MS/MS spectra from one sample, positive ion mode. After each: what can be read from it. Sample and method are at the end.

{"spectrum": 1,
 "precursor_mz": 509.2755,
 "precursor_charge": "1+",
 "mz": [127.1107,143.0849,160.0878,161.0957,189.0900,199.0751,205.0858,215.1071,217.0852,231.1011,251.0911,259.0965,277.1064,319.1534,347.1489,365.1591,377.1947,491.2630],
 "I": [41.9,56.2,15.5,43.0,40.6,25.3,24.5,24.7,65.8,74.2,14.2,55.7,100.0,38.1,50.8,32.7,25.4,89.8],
 "assignment": ["C8H15O+","C11H11+","C11H12O+•","C11H13O+","C12H13O2+","C13H11O2+","C12H13O3+","C14H15O2+","C13H13O3+","C14H15O3+","C13H15O5+","C15H15O4+","C15H17O5+","C18H23O5+","C19H23O6+","C19H25O7+","C21H29O6+","C27H39O8+ (H2O lost)"]}
-> Ion C27H41O9+, likely [M+H]+ of C27H40O9; structure open. Estimated probability 0.96. RT 203 s.

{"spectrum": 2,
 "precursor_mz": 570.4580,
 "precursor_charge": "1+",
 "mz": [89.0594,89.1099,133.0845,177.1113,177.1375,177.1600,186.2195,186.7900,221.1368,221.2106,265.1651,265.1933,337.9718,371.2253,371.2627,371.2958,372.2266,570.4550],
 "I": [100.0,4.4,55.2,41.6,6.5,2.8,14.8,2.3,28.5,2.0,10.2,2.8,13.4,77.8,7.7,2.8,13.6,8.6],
 "assignment": ["C4H9O2+","","C6H13O3+","C8H17O4+","","","","","C10H21O5+","","C12H25O6+","","","C16H35O9+","","","","precursor"]}
-> Ion C29H64NO9+, likely [M+NH4]+ of C29H60O9; structure open. Likely class: Organooxygen compounds. Estimated probability 0.92. RT 459 s.
Chance of each structure for C29H60O9 [M+NH4]+: CCCCCCCCCCCC(C)OCCOCCOCCOCCOCCOCCOCCOCCO (0.26) | CCCCCCCCCCCCCOCCOCCOCCOCCOCCOCCOCCOCCO (0.14) | CCCCCCCCCCC(CC)OCCOCCOCCOCCOCCOCCOCCOCCO (in silico) (0.04) | CCCCCCC(CCCCCC)OCCOCCOCCOCCOCCOCCOCCOCCO (in silico) (0.03) | none of these (0.53)

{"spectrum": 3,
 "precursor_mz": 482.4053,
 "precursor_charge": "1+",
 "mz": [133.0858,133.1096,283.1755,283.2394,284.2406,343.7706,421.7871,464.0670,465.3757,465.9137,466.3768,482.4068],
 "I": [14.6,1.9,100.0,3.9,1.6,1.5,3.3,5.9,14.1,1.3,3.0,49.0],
 "assignment": ["","","C12H27O7+","","","","","","C25H53O7+ (NH3 lost)","","","precursor"]}
-> Ion C25H56NO7+, likely [M+NH4]+ of C25H52O7; structure open. Likely class: Organooxygen compounds. Estimated probability 0.90. RT 538 s.
Chance of each structure for C25H52O7 [M+NH4]+: CCCCCCCCCCCCCOCCOCCOCCOCCOCCOCCO (0.22) | CCCCCCCCCCCC(C)OCCOCCOCCOCCOCCOCCO (in silico) (0.10) | none of these (0.68)

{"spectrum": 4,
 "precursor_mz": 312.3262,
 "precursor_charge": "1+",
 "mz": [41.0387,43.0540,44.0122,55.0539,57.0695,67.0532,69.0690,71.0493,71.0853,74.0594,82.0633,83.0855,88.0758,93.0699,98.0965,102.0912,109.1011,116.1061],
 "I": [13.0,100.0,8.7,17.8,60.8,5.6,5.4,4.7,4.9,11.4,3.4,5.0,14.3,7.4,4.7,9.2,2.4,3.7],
 "assignment": ["C3H5+","C3H7+","CH2NO+","C4H7+","C4H9+","C5H7+","C5H9+","C4H7O+","C5H11+","C3H8NO+","","C6H11+","C4H10NO+","C7H9+","C6H12N+","C5H12NO+","",""]}
-> Ion C20H42NO+, likely [M+H]+ of C20H41NO; structure open. Likely class: Fatty Acyls. Estimated probability 0.98. RT 355 s.

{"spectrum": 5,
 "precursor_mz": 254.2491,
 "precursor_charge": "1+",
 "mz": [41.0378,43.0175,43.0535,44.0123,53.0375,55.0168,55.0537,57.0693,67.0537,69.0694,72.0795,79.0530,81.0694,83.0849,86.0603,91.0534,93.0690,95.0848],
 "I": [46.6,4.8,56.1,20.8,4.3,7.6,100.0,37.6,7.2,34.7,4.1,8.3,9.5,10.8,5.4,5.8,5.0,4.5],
 "assignment": ["C3H5+","C2H3O+","C3H7+","CH2NO+","C4H5+","C3H3O+","C4H7+","C4H9+","C5H7+","C5H9+","C4H10N+","C6H7+","C6H9+","C6H11+","C4H8NO+","C7H7+","C7H9+","C7H11+"]}
-> Composition C16H32NO+; not identified further. Estimated probability 1.00. RT 223 s.

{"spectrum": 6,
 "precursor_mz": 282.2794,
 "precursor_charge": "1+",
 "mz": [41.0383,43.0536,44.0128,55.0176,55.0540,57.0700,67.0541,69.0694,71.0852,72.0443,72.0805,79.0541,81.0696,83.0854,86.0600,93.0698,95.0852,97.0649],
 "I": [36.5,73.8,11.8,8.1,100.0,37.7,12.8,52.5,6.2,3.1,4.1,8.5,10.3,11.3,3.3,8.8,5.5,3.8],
 "assignment": ["C3H5+","C3H7+","CH2NO+","C3H3O+","C4H7+","C4H9+","C5H7+","C5H9+","C5H11+","","C4H10N+","C6H7+","C6H9+","C6H11+","","C7H9+","C7H11+",""]}
-> Composition C18H36NO+; not identified further. May be an in-source fragment. Estimated probability 1.00. RT 276 s.

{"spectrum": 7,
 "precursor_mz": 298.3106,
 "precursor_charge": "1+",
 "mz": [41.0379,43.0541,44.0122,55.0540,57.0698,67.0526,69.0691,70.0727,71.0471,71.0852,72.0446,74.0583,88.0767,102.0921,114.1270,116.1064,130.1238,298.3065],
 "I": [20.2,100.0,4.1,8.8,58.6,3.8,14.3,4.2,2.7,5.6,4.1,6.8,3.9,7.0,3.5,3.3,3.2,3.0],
 "assignment": ["C3H5+","C3H7+","CH2NO+","C4H7+","C4H9+","","C5H9+","","","C5H11+","C3H6NO+","","","C5H12NO+","","","","precursor"]}
-> Composition C19H40NO+; not identified further. Estimated probability 1.00. RT 323 s.

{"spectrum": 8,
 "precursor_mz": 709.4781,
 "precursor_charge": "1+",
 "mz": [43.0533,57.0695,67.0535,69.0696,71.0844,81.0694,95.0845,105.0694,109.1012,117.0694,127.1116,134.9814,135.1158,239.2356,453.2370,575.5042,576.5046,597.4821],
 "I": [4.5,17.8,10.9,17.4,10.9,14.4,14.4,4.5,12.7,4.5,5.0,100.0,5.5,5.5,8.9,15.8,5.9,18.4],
 "assignment": ["C3H7+","C4H9+","C5H7+","C5H9+","C5H11+","C6H9+","C7H11+","C8H9+","C8H13+","C9H9+","C8H15O+","CH5NaO4P+","C10H15+","C16H31O+","C22H39NaO6P+","C37H67O4+","",""]}
-> Ion C38H71NaO8P+, likely [M+Na]+ of C38H71O8P; structure open. Likely class: Glycerophospholipids. Estimated probability 0.92. RT 586 s.
Chance of each structure for C38H71O8P [M+Na]+: CCCCCC=CCC=CCCCCCCCC(=O)OC(COC(=O)CCCCCCCCCCCCCCC)COP(=O)(O)OC (0.30) | CCCCCCC=CCC=CCCCCCCCC(=O)OC(COC(=O)CCCCCCCCCCCCCC)COP(=O)(O)OC (0.08) | CCCCC=CCC=CCCCCCCCC(=O)OC(COC(=O)CCCCCCCCCCCCCCCC)COP(=O)(O)OC (0.04) | CCCCCC=CCC=CCCCCCCCCCC(=O)OC(COC(=O)CCCCCCCCCCCCC)COP(=O)(O)OC (0.04) | CCCCCC=CCC=CCCCCCCCC(=O)OCC(COP(=O)(O)OC)OC(=O)CCCCCCCCCCCCCCC (in silico) (0.03) | none of these (0.51)

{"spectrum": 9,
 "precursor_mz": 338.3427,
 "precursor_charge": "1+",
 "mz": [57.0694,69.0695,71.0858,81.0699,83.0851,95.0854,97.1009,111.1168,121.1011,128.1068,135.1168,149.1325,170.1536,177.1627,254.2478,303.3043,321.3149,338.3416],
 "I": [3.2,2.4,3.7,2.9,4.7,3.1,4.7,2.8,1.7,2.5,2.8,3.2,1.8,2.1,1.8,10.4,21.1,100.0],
 "assignment": ["C4H9+","C5H9+","C5H11+","C6H9+","C6H11+","C7H11+","C7H13+","C8H15+","C9H13+","C7H14NO+","C10H15+","C11H17+","C10H20NO+","C13H21+","C16H32NO+ (C6H12 lost)","C22H39+ (H2O + NH3 lost)","C22H41O+ (NH3 lost)","precursor"]}
-> Composition C22H44NO+; not identified further. Likely class: Fatty Acyls. May be an in-source fragment. Estimated probability 1.00. RT 358 s.

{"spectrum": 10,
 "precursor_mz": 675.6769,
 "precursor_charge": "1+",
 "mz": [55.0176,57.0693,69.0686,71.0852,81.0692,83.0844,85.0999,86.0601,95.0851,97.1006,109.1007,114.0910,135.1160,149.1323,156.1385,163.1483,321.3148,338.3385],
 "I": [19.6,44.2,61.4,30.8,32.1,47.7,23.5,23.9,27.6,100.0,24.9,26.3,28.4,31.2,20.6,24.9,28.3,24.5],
 "assignment": ["C3H3O+","C4H9+","C5H9+","C5H11+","C6H9+","C6H11+","C6H13+","C4H8NO+","C7H11+","C7H13+","C8H13+","C6H12NO+","C10H15+","C11H17+","C9H18NO+","C12H19+","C22H41O+","C22H44NO+"]}
-> Composition C44H87N2O2+; not identified further. Likely class: Fatty Acyls. Estimated probability 0.99. RT 362 s.

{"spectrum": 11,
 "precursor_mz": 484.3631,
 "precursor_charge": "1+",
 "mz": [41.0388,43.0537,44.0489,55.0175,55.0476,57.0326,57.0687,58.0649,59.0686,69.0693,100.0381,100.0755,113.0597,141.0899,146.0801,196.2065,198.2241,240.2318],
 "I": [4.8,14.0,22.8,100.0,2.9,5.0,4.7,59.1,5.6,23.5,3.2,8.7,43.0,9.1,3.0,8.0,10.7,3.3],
 "assignment": ["C3H5+","C3H7+","C2H6N+","C3H3O+","","C3H5O+","C4H9+","C3H8N+","","C5H9+","","C5H10NO+","C6H9O2+","C8H13O2+","","C13H26N+","",""]}
-> Composition C27H50NO6+; not identified further. Estimated probability 0.90. RT 350 s.

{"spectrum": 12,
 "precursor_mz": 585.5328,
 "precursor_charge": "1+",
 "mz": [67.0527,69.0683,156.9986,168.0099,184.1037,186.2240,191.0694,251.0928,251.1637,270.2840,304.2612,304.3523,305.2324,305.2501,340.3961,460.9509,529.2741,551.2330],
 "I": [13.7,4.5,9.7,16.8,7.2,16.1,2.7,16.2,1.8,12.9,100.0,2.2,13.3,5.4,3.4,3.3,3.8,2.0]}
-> Composition C36H70N2NaO2+; not identified further. This ion alone may not settle the call. Estimated probability 0.98. RT 270 s.

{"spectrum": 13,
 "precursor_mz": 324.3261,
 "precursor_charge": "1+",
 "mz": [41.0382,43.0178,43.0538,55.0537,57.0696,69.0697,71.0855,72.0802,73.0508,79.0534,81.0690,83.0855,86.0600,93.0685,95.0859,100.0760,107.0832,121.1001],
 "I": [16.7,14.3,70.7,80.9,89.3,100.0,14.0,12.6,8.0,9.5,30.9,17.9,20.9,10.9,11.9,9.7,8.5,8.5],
 "assignment": ["C3H5+","C2H3O+","C3H7+","C4H7+","C4H9+","C5H9+","C5H11+","C4H10N+","","C6H7+","C6H9+","C6H11+","C4H8NO+","C7H9+","C7H11+","C5H10NO+","","C9H13+"]}
-> Tentative composition C21H42NO+. Estimated probability 0.65. RT 339 s.

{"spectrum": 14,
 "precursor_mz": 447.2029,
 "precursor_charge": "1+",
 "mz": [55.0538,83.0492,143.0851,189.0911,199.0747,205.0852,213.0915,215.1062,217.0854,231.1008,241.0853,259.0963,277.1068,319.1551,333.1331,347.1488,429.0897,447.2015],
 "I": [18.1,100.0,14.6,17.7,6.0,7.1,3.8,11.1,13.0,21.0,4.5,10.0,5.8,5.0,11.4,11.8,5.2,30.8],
 "assignment": ["C4H7+","C5H7O+","C11H11+","C12H13O2+","C13H11O2+","C12H13O3+","","C14H15O2+","C13H13O3+","C14H15O3+","C15H13O3+","C15H15O4+","C15H17O5+","C18H23O5+","C18H21O6+","C19H23O6+","","precursor"]}
-> Tentative composition C24H31O8+. Estimated probability 0.81. RT 182 s.

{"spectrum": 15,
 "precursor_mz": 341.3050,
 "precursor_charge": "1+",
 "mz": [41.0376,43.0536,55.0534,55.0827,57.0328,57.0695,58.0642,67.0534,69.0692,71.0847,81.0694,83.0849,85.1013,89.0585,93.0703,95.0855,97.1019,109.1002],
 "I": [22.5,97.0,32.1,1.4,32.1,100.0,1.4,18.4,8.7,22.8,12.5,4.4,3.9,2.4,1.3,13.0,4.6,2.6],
 "assignment": ["C3H5+","C3H7+","C4H7+","","C3H5O+","C4H9+","","C5H7+","C5H9+","C5H11+","C6H9+","C6H11+","","","","C7H11+","C7H13+",""]}
-> Composition C21H41O3+; not identified further. Estimated probability 1.00. RT 318 s.

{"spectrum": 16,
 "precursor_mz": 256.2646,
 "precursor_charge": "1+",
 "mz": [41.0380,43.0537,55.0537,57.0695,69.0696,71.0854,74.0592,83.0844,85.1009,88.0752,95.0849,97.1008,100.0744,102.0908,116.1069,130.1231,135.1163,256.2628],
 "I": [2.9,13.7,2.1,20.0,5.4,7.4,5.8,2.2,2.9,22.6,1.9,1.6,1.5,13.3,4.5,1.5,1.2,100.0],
 "assignment": ["","","C4H7+","C4H9+","C5H9+","C5H11+","C3H8NO+","C6H11+","C6H13+","C4H10NO+","C7H11+","C7H13+","C5H10NO+","C5H12NO+","C6H14NO+","C7H16NO+","","precursor"]}
-> Palmitamide, C16H33NO, [M+H]+, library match (level 2). SMILES CCCCCCCCCCCCCCCC(N)=O Branching and double-bond position are not determined by this spectrum. Class: Lipids and lipid-like molecules > Fatty Acyls. RT 249 s.

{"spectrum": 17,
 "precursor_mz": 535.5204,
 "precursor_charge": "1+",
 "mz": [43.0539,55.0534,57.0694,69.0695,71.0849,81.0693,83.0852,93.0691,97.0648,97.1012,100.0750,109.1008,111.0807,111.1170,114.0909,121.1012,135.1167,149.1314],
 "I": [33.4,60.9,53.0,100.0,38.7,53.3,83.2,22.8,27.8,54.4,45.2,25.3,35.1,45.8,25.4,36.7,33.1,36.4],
 "assignment": ["C3H7+","C4H7+","C4H9+","C5H9+","C5H11+","C6H9+","C6H11+","C7H9+","C6H9O+","C7H13+","C5H10NO+","C8H13+","C7H11O+","C8H15+","C6H12NO+","C9H13+","C10H15+","C11H17+"]}
-> Composition C34H67N2O2+; not identified further. Estimated probability 0.97. RT 241 s.

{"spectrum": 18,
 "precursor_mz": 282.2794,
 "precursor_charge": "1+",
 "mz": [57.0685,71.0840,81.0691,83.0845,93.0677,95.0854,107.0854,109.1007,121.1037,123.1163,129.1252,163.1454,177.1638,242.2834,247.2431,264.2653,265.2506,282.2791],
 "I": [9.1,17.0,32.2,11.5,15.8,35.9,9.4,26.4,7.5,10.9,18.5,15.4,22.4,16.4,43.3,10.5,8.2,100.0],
 "assignment": ["","","C6H9+","C6H11+","","C7H11+","C8H11+","C8H13+","","C9H15+","","","","","C18H31+ (H2O + NH3 lost)","","C18H33O+ (NH3 lost)","precursor"]}
-> Composition C18H36NO+; not identified further. Estimated probability 0.99. RT 342 s.
Chance of each structure for C18H35NO [M+H]+: 11-(3-pentyloxiran-2-yl)undec-9-en-1-amine, CCCCCC1OC1CC=CCCCCCCCCN (0.05) | 2-aminooctadeca-3,12-dien-1-ol, CCCCCC=CCCCCCCCC=CC(N)CO (0.04) | none of these (0.91)

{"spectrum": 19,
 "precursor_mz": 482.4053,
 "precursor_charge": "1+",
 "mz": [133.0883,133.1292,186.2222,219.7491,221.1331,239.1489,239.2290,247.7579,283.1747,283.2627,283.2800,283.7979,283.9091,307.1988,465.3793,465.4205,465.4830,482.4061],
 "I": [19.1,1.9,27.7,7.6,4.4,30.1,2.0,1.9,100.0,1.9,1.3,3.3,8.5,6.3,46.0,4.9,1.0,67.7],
 "assignment": ["","","C12H28N+","","","C10H23O6+","","","C12H27O7+","","","","","","C25H53O7+ (NH3 lost)","","","precursor"]}
-> Composition C25H56NO7+; not identified further. Likely class: Organooxygen compounds. Estimated probability 0.98. RT 488 s.

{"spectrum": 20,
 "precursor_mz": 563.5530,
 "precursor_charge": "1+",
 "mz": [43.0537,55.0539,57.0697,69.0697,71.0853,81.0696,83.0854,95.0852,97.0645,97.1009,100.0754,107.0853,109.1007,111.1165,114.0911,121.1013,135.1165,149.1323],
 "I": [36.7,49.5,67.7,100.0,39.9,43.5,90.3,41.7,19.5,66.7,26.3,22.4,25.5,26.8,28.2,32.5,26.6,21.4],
 "assignment": ["C3H7+","C4H7+","C4H9+","C5H9+","C5H11+","C6H9+","C6H11+","C7H11+","C6H9O+","C7H13+","C5H10NO+","C8H11+","C8H13+","C8H15+","C6H12NO+","C9H13+","C10H15+","C11H17+"]}
-> Composition C36H71N2O2+; not identified further. Likely class: Fatty Acyls. Estimated probability 1.00. RT 264 s.

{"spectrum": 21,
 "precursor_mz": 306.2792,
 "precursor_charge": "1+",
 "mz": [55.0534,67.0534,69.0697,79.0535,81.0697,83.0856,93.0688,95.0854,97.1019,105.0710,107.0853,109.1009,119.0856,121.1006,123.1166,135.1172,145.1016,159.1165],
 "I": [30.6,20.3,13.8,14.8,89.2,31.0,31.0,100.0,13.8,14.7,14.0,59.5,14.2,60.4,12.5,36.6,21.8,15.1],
 "assignment": ["C4H7+","C5H7+","C5H9+","C6H7+","C6H9+","C6H11+","C7H9+","C7H11+","C7H13+","","C8H11+","C8H13+","C9H11+","C9H13+","C9H15+","C10H15+","C11H13+","C12H15+"]}
-> Composition C20H36NO+; not identified further. Estimated probability 0.99. RT 253 s.

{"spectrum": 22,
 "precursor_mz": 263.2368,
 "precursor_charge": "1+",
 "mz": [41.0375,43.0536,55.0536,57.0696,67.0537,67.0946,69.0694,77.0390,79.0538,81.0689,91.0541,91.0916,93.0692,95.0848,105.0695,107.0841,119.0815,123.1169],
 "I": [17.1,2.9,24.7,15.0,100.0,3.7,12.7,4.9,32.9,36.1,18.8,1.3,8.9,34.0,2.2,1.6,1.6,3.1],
 "assignment": ["C3H5+","","C4H7+","C4H9+","C5H7+","","C5H9+","C6H5+","C6H7+","C6H9+","C7H7+","","C7H9+","C7H11+","","","",""]}
-> Composition C18H31O+; not identified further. Likely class: Fatty Acyls. Estimated probability 1.00. RT 235 s.

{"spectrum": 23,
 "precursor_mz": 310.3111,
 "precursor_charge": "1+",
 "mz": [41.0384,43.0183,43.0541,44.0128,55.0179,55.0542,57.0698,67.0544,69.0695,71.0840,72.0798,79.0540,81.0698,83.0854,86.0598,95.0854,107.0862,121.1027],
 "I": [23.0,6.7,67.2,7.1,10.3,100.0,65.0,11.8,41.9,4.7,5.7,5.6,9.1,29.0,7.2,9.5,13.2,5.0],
 "assignment": ["C3H5+","C2H3O+","C3H7+","CH2NO+","C3H3O+","C4H7+","C4H9+","C5H7+","C5H9+","","C4H10N+","C6H7+","C6H9+","C6H11+","C4H8NO+","C7H11+","C8H11+",""]}
-> Composition C20H40NO+; not identified further. Estimated probability 0.99. RT 312 s.

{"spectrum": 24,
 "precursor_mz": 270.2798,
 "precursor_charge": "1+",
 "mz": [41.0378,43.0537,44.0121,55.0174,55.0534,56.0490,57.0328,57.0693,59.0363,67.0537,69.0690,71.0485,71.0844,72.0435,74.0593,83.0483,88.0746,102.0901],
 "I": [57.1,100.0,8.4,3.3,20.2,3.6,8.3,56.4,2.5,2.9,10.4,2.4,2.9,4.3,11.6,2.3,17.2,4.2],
 "assignment": ["C3H5+","C3H7+","CH2NO+","","C4H7+","","C3H5O+","C4H9+","","","C5H9+","","","C3H6NO+","C3H8NO+","","C4H10NO+","C5H12NO+"]}
-> Composition C17H36NO+; not identified further. Estimated probability 1.00. RT 280 s.

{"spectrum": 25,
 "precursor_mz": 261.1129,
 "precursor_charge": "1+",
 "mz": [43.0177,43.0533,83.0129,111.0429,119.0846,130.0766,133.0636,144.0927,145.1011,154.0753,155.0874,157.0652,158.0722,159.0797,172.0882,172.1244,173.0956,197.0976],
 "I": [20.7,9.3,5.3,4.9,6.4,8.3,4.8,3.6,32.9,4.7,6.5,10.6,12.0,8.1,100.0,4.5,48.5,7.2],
 "assignment": ["C2H3O+","C3H7+","C4H3O2+","C6H7O2+","C9H11+","","C9H9O+","","C11H13+","","","C11H9O+","C11H10O+•","C11H11O+","C12H12O+•","","C12H13O+ (C3H4O3 lost)",""]}
-> Composition C15H17O4+; not identified further. Estimated probability 1.00. RT 176 s.

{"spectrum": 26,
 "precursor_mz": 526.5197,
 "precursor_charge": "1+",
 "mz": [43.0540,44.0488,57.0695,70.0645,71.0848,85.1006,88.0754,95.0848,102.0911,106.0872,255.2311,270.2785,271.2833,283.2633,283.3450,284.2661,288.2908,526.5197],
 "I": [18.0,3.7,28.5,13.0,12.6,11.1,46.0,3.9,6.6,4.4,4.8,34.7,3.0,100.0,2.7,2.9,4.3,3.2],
 "assignment": ["C3H7+","","C4H9+","","C5H11+","C6H13+","","","","","C16H31O2+","C17H36NO+","","C18H35O2+","","","C17H38NO2+","precursor"]}
-> Composition C33H68NO3+; not identified further. Estimated probability 0.98. RT 260 s.

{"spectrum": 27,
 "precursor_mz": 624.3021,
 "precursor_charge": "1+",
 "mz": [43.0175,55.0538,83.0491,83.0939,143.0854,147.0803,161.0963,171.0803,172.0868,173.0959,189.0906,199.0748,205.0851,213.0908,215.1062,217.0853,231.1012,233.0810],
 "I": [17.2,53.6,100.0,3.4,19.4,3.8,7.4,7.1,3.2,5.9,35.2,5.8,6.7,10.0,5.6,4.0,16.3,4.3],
 "assignment": ["C2H3O+","C4H7+","C5H7O+","","C11H11+","","C11H13O+","C12H11O+","","C12H13O+","C12H13O2+","C13H11O2+","C12H13O3+","C14H13O2+","C14H15O2+","C13H13O3+","C14H15O3+","C13H13O4+"]}
-> Ion C31H46NO12+, likely [M+NH4]+ of C31H42O12; structure open. Estimated probability 0.92. RT 184 s.

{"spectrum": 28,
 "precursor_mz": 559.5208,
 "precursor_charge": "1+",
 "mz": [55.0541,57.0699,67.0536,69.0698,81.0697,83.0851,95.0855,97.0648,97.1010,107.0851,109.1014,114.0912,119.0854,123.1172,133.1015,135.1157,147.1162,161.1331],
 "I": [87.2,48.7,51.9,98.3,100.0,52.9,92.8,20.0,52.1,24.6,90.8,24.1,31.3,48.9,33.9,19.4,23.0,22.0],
 "assignment": ["C4H7+","C4H9+","C5H7+","C5H9+","C6H9+","C6H11+","C7H11+","C6H9O+","C7H13+","C8H11+","C8H13+","C6H12NO+","C9H11+","C9H15+","C10H13+","C10H15+","C11H15+","C12H17+"]}
-> Composition C36H67N2O2+; not identified further. Estimated probability 0.95. RT 234 s.

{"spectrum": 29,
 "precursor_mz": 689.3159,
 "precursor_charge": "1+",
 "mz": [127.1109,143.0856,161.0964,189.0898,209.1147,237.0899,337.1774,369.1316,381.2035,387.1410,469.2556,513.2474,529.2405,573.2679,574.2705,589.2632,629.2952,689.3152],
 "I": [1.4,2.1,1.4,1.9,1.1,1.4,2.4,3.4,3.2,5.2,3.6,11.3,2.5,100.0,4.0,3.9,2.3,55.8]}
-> Ion C34H50NaO13+, likely [M+Na]+ of C34H50O13; structure open. Likely class: Carboxylic acids and derivatives. Estimated probability 0.99. RT 207 s.

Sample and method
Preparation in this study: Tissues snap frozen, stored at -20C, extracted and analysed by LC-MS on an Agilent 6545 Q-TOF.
Material: nortrilobolide
Run type: standard
Dataset: Thapsia Chemical Defense
Keywords: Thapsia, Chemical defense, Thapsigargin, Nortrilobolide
